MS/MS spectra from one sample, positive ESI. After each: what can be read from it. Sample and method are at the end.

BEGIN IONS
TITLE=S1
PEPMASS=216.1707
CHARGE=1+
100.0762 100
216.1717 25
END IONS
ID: Ion formula C10H22N3O2+; adduct and structure open. Estimated probability 1.00. tR 6.5 min. CE 35.
Peaks: 216.1717: precursor | 100.0762: C5H10NO+

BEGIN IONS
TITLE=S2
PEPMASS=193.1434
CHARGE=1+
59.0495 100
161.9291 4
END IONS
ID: Ion formula C9H21O4+; adduct and structure open. Estimated probability 0.94. tR 6.5 min. CE 35.
Peaks: 59.0495: C3H7O+
Structure candidates for C9H20O4 [M+H]+, most likely first: 2-[2-(2-hydroxypropoxy)propoxy]propan-1-ol, CC(O)COC(C)COC(C)CO: 20% | 3-[3-(3-hydroxypropoxy)propoxy]propan-1-ol, OCCCOCCCOCCCO: 13% | CC(CO)OCCCOCCCO (in silico): 4% | not listed: 63%

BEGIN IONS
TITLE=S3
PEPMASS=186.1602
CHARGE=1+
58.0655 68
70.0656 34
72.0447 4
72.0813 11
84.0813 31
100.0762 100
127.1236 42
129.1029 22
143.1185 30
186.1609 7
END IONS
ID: Likely formula C9H19N3O ([M+H]+, ion C9H20N3O+). Estimated probability 0.77. tR 6.6 min. CE 35.
Peaks: 186.1609: precursor | 143.1185: C7H15N2O+ loss of C2H5N | 129.1029: C6H13N2O+ loss of C3H7N | 127.1236: C7H15N2+ loss of C2H5NO | 100.0762: C5H10NO+ loss of C4H10N2 | 84.0813: C5H10N+ | 72.0813: C4H10N+ | 72.0447: C3H6NO+ | 70.0656: C4H8N+ | 58.0655: C3H8N+

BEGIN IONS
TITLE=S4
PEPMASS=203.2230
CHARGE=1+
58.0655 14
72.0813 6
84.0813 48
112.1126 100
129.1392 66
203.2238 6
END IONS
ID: Neutral formula C10H26N4 ([M+H]+); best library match Spermine, SMILES NCCCNCCCCNCCCN. Compound class: Organic nitrogen compounds > Organonitrogen compounds. tR 6.6 min. CE 35.
Peaks: 203.2238: precursor | 129.1392: C7H17N2+ (piece *CCCCNCCCN) | 84.0813: C5H10N+ | 72.0813: C4H10N+ | 58.0655: C3H8N+

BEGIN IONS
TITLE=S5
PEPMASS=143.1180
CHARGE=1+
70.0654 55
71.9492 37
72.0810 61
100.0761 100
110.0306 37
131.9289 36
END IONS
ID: Ion formula C7H15N2O+; adduct and structure open. Estimated probability 0.96. tR 6.7 min. CE 35.
Peaks: 100.0761: C5H10NO+ loss of C2H5N | 72.0810: C4H10N+ loss of C3H5NO | 70.0654: C4H8N+ loss of C3H7NO
Structure candidates for C7H14N2O [M+H]+, most likely first: 1-morpholin-4-ylpropan-2-imine, CC(=N)CN1CCOCC1: 6% | 3,4,6,7,8,9-hexahydro-1H-pyridazino[1,2-c][1,3,4]oxadiazine, C1CCN2COCCN2C1: 4% | not listed: 90%

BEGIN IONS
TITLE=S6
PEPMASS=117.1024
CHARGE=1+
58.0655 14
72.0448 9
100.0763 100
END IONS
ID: Likely formula C5H12N2O ([M+H]+, ion C5H13N2O+). Class: Carboxylic acids and derivatives. Estimated probability 0.98. tR 6.7 min. CE 35.
Peaks: 100.0763: C5H10NO+ loss of NH3 | 72.0448: C3H6NO+ loss of C2H7N | 58.0655: C3H8N+ loss of C2H5NO
Structure candidates for C5H12N2O [M+H]+, most likely first: N-monoacetylalkane-alpha,omega-diamine, CC(=O)NCCCN: 36% | N-(3-aminopropyl)-N-methylformamide, CN(C=O)CCCN: 7% | not listed: 57%

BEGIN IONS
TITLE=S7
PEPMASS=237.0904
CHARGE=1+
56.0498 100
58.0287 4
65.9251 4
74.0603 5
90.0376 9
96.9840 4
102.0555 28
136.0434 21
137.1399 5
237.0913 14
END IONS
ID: Likely formula C8H16N2O4S ([M+H]+, ion C8H17N2O4S+). Class: Carboxylic acids and derivatives. Estimated probability 0.96. tR 6.9 min. CE 35.
Peaks: 237.0913: precursor | 136.0434: C4H10NO2S+ | 102.0555: C4H8NO2+ | 90.0376: C3H8NS+ | 74.0603: C3H8NO+ | 58.0287: C2H4NO+ | 56.0498: C3H6N+
Structure candidates for C8H16N2O4S [M+H]+, most likely first: homolanthionine, NC(CCSCCC(N)C(=O)O)C(=O)O: 46% | not listed: 54%

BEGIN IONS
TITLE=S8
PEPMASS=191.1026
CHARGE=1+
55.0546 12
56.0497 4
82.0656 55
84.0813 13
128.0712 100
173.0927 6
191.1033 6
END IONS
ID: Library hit: 2,6-diaminopimelic acid; C7H14N2O4; [M+H]+; NC(CCCC(N)C(=O)O)C(=O)O. (Organic acids and derivatives > Carboxylic acids and derivatives). tR 6.9 min. CE 35.
Peaks: 191.1033: precursor | 173.0927: C7H13N2O3+ loss of H2O | 128.0712: C6H10NO2+ loss of CH5NO2 | 84.0813: C5H10N+ | 82.0656: C5H8N+ | 56.0497: C3H6N+ | 55.0546: C4H7+

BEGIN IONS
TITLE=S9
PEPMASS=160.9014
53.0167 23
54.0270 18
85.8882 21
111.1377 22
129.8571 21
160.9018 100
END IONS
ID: Not annotated. tR 7.0 min. CE 35.

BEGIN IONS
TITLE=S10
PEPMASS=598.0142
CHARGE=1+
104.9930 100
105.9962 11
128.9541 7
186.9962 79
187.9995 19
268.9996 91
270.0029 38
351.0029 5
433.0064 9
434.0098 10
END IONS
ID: No confident match or formula. tR 7.3 min. CE 35.

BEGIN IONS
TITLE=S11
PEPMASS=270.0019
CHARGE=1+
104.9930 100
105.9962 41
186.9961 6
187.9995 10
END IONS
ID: Unassigned. tR 7.3 min. CE 35.

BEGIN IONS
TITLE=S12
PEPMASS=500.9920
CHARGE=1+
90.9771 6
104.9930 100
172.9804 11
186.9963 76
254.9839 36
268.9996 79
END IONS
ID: Not annotated. tR 7.4 min. CE 35.

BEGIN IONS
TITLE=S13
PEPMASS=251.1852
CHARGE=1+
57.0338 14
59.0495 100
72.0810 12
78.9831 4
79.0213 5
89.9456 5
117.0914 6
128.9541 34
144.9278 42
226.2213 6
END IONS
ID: Likely formula C12H26O5 ([M+H]+, ion C12H27O5+). Class: Organooxygen compounds. Estimated probability 0.96. tR 7.7 min. CE 35.
Peaks: 117.0914: C6H13O2+ | 59.0495: C3H7O+ | 57.0338: C3H5O+
Structure candidates for C12H26O5 [M+H]+, most likely first: Tetrapropylene glycol, CC(O)COC(C)COC(C)COC(C)CO: 45% | CC(O)COC(C)COCC(C)OCC(C)O: 7% | 3-[3-[3-(3-hydroxypropoxy)propoxy]propoxy]propan-1-ol, OCCCOCCCOCCCOCCCO: 6% | not listed: 42%

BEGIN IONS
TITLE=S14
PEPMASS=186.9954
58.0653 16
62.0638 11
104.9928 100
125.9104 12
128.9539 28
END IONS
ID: Unassigned. tR 7.8 min. CE 35.

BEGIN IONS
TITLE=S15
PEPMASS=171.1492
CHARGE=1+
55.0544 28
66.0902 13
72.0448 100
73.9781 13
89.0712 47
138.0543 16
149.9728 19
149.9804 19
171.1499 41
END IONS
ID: Likely formula C9H18N2O ([M+H]+, ion C9H19N2O+). Estimated probability 0.95. tR 7.9 min. CE 35.
Peaks: 171.1499: precursor | 89.0712: C3H9N2O+ loss of C6H10 | 72.0448: C3H6NO+ loss of C6H13N | 55.0544: C4H7+
Structure candidates for C9H18N2O [M+H]+, most likely first: 3-Cyclohexyl-1,1-dimethylurea, CN(C)C(=O)NC1CCCCC1: 28% | N,N,4,4,6-pentamethyl-5,6-dihydro-1,3-oxazin-2-amine, CC1CC(C)(C)N=C(N(C)C)O1: 4% | not listed: 68%

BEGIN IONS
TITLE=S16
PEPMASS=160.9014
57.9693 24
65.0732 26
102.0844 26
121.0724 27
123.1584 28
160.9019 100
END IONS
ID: Unassigned. tR 7.9 min. CE 35.

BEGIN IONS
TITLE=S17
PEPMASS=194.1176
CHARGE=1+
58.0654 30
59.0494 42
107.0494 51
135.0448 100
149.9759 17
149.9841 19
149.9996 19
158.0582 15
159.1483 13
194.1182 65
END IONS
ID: Ion formula C11H16NO2+; adduct and structure open. Estimated probability 1.00. tR 7.9 min. CE 35.
Peaks: 194.1182: precursor | 135.0448: C8H7O2+ loss of C3H9N | 107.0494: C7H7O+ loss of C4H9NO | 59.0494: C3H7O+ | 58.0654: C3H8N+
Structure candidates for C11H16NO2 [M]+, most likely first: (4-carboxyphenyl)methyl-trimethylazanium, C[N+](C)(C)Cc1ccc(C(=O)O)cc1: 33% | not listed: 67%

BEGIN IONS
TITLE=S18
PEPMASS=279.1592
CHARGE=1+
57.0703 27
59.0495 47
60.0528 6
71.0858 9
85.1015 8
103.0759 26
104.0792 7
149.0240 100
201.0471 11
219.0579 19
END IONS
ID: Ion formula C16H23O4+; adduct and structure open. Class: Benzene and substituted derivatives. Estimated probability 1.00. tR 8.2 min. CE 35.
Peaks: 149.0240: C8H5O3+ | 103.0759: C5H11O2+ | 85.1015: C6H13+ | 71.0858: C5H11+ | 59.0495: C3H7O+ | 57.0703: C4H9+
Structure candidates for C16H22O4 [M+H]+, most likely first: Octyl hydrogen phthalate, CCCCCCCCOC(=O)c1ccccc1C(=O)O: 15% | Diisobutyl phthalate, CC(C)COC(=O)c1ccccc1C(=O)OCC(C)C: 5% | Dibutyl phthalate, CCCCOC(=O)c1ccccc1C(=O)OCCCC: 4% | not listed: 76%

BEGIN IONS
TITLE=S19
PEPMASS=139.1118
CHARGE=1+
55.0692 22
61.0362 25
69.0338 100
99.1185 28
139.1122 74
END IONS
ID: Ion formula C9H15O+; adduct and structure open. Estimated probability 1.00. tR 8.3 min. CE 35.
Peaks: 139.1122: precursor | 69.0338: C4H5O+ loss of C5H10
Structure candidates for C9H14O [M+H]+, most likely first: Isophorone, CC1=CC(=O)CC(C)(C)C1: 34% | not listed: 66%

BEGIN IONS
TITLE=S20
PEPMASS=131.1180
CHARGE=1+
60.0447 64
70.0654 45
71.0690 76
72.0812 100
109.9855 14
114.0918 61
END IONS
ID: Likely formula C6H14N2O ([M+H]+, ion C6H15N2O+). Class: Carboximidic acids and derivatives. Estimated probability 0.90. tR 8.6 min. CE 35.
Peaks: 114.0918: C6H12NO+ loss of NH3 | 72.0812: C4H10N+ loss of C2H5NO | 70.0654: C4H8N+ loss of C2H7NO | 60.0447: C2H6NO+ loss of C4H9N
Structure candidates for C6H14N2O [M+H]+, most likely first: N-acetylputrescine, CC(=O)NCCCCN: 45% | not listed: 55%

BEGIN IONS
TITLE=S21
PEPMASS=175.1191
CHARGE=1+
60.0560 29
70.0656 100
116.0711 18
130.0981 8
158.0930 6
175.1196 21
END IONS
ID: [M+H]+ of Arginine (C6H14N4O2); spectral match. N=C(N)NCCCC(N)C(=O)O. Belongs to Organic acids and derivatives > Carboxylic acids and derivatives. tR 8.6 min. CE 35.
Peaks: 175.1196: precursor | 158.0930: C6H12N3O2+ loss of NH3 | 130.0981: C5H12N3O+ loss of CH3NO | 116.0711: C5H10NO2+ (piece *CCCC(N)C(=O)O) | 70.0656: C4H8N+

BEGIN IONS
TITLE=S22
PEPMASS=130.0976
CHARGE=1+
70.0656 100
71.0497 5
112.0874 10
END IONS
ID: Ion formula C5H12N3O+; adduct and structure open. Possibly formed in the source. Estimated probability 1.00. tR 8.6 min. CE 35.
Peaks: 112.0874: C5H10N3+ loss of H2O | 71.0497: C4H7O+ loss of CH5N3 | 70.0656: C4H8N+ loss of CH4N2O

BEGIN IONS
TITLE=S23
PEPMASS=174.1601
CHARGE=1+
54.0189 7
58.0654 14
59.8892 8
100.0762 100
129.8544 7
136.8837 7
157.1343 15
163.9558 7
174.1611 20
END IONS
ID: Likely formula C8H19N3O ([M+H]+, ion C8H20N3O+). Class: Carboxylic acids and derivatives. Estimated probability 0.96. tR 11.0 min. CE 35.
Peaks: 174.1611: precursor | 157.1343: C8H17N2O+ loss of NH3 | 100.0762: C5H10NO+ loss of C3H10N2 | 58.0654: C3H8N+
Structure candidates for C8H19N3O [M+H]+, most likely first: N-[3-(3-aminopropylamino)propyl]acetamide, CC(=O)NCCCNCCCN: 62% | not listed: 38%

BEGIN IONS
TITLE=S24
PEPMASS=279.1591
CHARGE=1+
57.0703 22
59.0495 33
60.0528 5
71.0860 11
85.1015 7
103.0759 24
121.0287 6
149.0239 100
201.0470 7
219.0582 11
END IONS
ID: Ion formula C16H23O4+; adduct and structure open. Class: Benzene and substituted derivatives. Estimated probability 1.00. tR 11.2 min. CE 35.
Peaks: 149.0239: C8H5O3+ | 121.0287: C7H5O2+ | 103.0759: C5H11O2+ | 85.1015: C6H13+ | 71.0860: C5H11+ | 59.0495: C3H7O+ | 57.0703: C4H9+
Structure candidates for C16H22O4 [M+H]+, most likely first: Dibutyl phthalate, CCCCOC(=O)c1ccccc1C(=O)OCCCC: 30% | Octyl hydrogen phthalate, CCCCCCCCOC(=O)c1ccccc1C(=O)O: 7% | Diisobutyl phthalate, CC(C)COC(=O)c1ccccc1C(=O)OCC(C)C: 6% | not listed: 57%

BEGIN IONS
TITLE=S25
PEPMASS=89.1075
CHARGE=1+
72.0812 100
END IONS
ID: Likely formula C4H12N2 ([M+H]+, ion C4H13N2+). Class: Organonitrogen compounds. Estimated probability 0.84. tR 11.5 min. CE 35.
Peaks: 72.0812: C4H10N+ loss of NH3
Structure candidates for C4H12N2 [M+H]+, most likely first: Putrescine, NCCCCN: 37% | 1,1-Dimethylethylenediamine, CN(C)CCN: 5% | not listed: 58%

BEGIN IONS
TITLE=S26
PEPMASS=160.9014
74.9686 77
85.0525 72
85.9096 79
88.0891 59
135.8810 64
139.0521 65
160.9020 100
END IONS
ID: Unassigned. tR 12.5 min. CE 35.

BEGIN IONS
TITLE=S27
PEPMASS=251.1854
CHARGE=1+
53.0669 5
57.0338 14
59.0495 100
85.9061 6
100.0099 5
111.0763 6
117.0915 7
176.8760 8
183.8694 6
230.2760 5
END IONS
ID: Ion formula C12H27O5+; adduct and structure open. This ion alone may not settle the call. Estimated probability 0.96. tR 13.0 min. CE 35.
Peaks: 117.0915: C6H13O2+ | 59.0495: C3H7O+ | 57.0338: C3H5O+

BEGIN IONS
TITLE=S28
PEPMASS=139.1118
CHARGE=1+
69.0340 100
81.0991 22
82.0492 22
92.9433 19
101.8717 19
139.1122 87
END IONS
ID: Ion formula C9H15O+; adduct and structure open. Estimated probability 1.00. tR 13.0 min. CE 35.
Peaks: 139.1122: precursor | 69.0340: C4H5O+ loss of C5H10
Structure candidates for C9H14O [M+H]+, most likely first: Isophorone, CC1=CC(=O)CC(C)(C)C1: 37% | not listed: 63%

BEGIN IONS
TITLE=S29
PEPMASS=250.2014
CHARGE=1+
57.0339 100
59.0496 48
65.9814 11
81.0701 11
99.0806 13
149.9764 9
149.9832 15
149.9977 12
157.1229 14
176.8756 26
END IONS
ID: Ion formula C12H28NO4+; adduct and structure open. This ion alone may not settle the call. Estimated probability 0.95. tR 13.6 min. CE 35.
Peaks: 157.1229: C9H17O2+ loss of C3H11NO2 | 99.0806: C6H11O+ | 81.0701: C6H9+ | 59.0496: C3H7O+ | 57.0339: C3H5O+

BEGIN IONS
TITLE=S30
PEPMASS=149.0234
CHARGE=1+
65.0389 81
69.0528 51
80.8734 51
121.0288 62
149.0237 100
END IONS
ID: Ion formula C8H5O3+; adduct and structure open. Estimated probability 1.00. tR 13.9 min. CE 35.
Peaks: 149.0237: precursor | 121.0288: C7H5O2+ loss of CO | 65.0389: C5H5+ loss of C3O3

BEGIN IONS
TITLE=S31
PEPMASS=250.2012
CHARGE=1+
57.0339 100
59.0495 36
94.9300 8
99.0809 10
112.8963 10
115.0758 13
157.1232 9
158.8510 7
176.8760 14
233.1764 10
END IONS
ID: Best ion formula, uncertain: C12H28NO4+. Estimated probability 0.67. tR 14.6 min. CE 35.
Peaks: 233.1764: C12H25O4+ loss of NH3 | 157.1232: C9H17O2+ loss of C3H11NO2 | 115.0758: C6H11O2+ | 99.0809: C6H11O+ | 59.0495: C3H7O+ | 57.0339: C3H5O+
Structure candidates for C12H24O4 [M+NH4]+, most likely first: C=CCOCC(C)OCC(C)OCC(C)O: 31% | 2-[2-(2-prop-2-enoxypropoxy)propoxy]propan-1-ol, C=CCOC(C)COC(C)COC(C)CO: 5% | not listed: 64%

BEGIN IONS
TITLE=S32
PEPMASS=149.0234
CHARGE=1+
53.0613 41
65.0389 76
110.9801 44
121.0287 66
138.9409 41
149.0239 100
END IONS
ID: Ion formula C8H5O3+; adduct and structure open. Estimated probability 1.00. tR 15.1 min. CE 35.
Peaks: 149.0239: precursor | 121.0287: C7H5O2+ loss of CO | 65.0389: C5H5+ loss of C3O3

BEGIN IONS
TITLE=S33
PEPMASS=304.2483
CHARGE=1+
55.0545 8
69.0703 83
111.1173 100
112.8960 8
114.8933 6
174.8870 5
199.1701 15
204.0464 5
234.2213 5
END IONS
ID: 2,2,4-Trimethyl-1,3-pentadienol diisobutyrate, CC(C)C(=O)OCC(C)(C)C(OC(=O)C(C)C)C(C)C; C16H30O4, [M+NH4]+. No standard was run. Class: Carboxylic acids and derivatives. Estimated probability 0.91. tR 15.3 min. CE 35.
Peaks: 199.1701: C12H23O2+ | 111.1173: C8H15+ | 69.0703: C5H9+ | 55.0545: C4H7+
Structure candidates for C16H30O4 [M+NH4]+, most likely first: 2,2,4-Trimethyl-1,3-pentadienol diisobutyrate, CC(C)C(=O)OCC(C)(C)C(OC(=O)C(C)C)C(C)C: 91% | not listed: 9%

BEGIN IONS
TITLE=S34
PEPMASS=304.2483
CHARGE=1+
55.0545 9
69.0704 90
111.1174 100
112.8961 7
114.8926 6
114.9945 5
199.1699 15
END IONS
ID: 2,2,4-Trimethyl-1,3-pentadienol diisobutyrate, CC(C)C(=O)OCC(C)(C)C(OC(=O)C(C)C)C(C)C; C16H30O4, [M+NH4]+. No standard was run. Class: Carboxylic acids and derivatives. Estimated probability 0.91. tR 15.8 min. CE 35.
Peaks: 199.1699: C12H23O2+ | 111.1174: C8H15+ | 69.0704: C5H9+ | 55.0545: C4H7+
Structure candidates for C16H30O4 [M+NH4]+, most likely first: 2,2,4-Trimethyl-1,3-pentadienol diisobutyrate, CC(C)C(=O)OCC(C)(C)C(OC(=O)C(C)C)C(C)C: 91% | not listed: 9%

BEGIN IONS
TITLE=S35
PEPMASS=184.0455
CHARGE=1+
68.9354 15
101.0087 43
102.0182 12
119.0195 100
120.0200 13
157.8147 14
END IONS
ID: No confident match or formula. tR 16.4 min. CE 35.

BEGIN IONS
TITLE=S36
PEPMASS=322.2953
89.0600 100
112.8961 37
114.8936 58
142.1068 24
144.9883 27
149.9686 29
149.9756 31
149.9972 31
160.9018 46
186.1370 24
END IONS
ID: Unassigned. tR 17.6 min. CE 35.

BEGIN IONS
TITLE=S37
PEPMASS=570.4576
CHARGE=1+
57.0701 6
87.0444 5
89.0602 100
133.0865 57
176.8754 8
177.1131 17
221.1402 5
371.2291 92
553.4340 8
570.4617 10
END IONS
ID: Likely formula C29H60O9 ([M+NH4]+, ion C29H64NO9+). Class: Organooxygen compounds. Estimated probability 0.94. tR 19.6 min. CE 35.
Peaks: 570.4617: precursor | 553.4340: C29H61O9+ loss of NH3 | 371.2291: C16H35O9+ | 221.1402: C10H21O5+ | 177.1131: C8H17O4+ | 133.0865: C6H13O3+ | 89.0602: C4H9O2+ | 87.0444: C4H7O2+ | 57.0701: C4H9+
Structure candidates for C29H60O9 [M+NH4]+, most likely first: CCCCCCCCCCCC(C)OCCOCCOCCOCCOCCOCCOCCOCCO: 26% | CCCCCCCCCCCCCOCCOCCOCCOCCOCCOCCOCCOCCO: 14% | CCCCCCCCCCC(CC)OCCOCCOCCOCCOCCOCCOCCOCCO (in silico): 4% | CCCCCCC(CCCCCC)OCCOCCOCCOCCOCCOCCOCCOCCO (in silico): 3% | not listed: 53%

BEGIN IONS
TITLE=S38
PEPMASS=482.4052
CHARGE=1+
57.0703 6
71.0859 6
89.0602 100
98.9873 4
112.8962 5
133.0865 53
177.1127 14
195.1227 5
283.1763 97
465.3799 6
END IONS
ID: Likely formula C25H52O7 ([M+NH4]+, ion C25H56NO7+). Class: Organooxygen compounds. Estimated probability 0.91. tR 19.6 min. CE 35.
Peaks: 465.3799: C25H53O7+ loss of NH3 | 283.1763: C12H27O7+ | 195.1227: C8H19O5+ | 71.0859: C5H11+ | 57.0703: C4H9+
Structure candidates for C25H52O7 [M+NH4]+, most likely first: CCCCCCCCCCCCCOCCOCCOCCOCCOCCOCCO: 28% | CCCCCCCCCCCC(C)OCCOCCOCCOCCOCCOCCO (in silico): 6% | not listed: 66%

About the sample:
Organism: Vibrio cholerae
Mass spectrometer: Thermo Fusion Orbitrap
Material: bacterial cells
Method: hilic pos
Strain: N16961 background
Sample: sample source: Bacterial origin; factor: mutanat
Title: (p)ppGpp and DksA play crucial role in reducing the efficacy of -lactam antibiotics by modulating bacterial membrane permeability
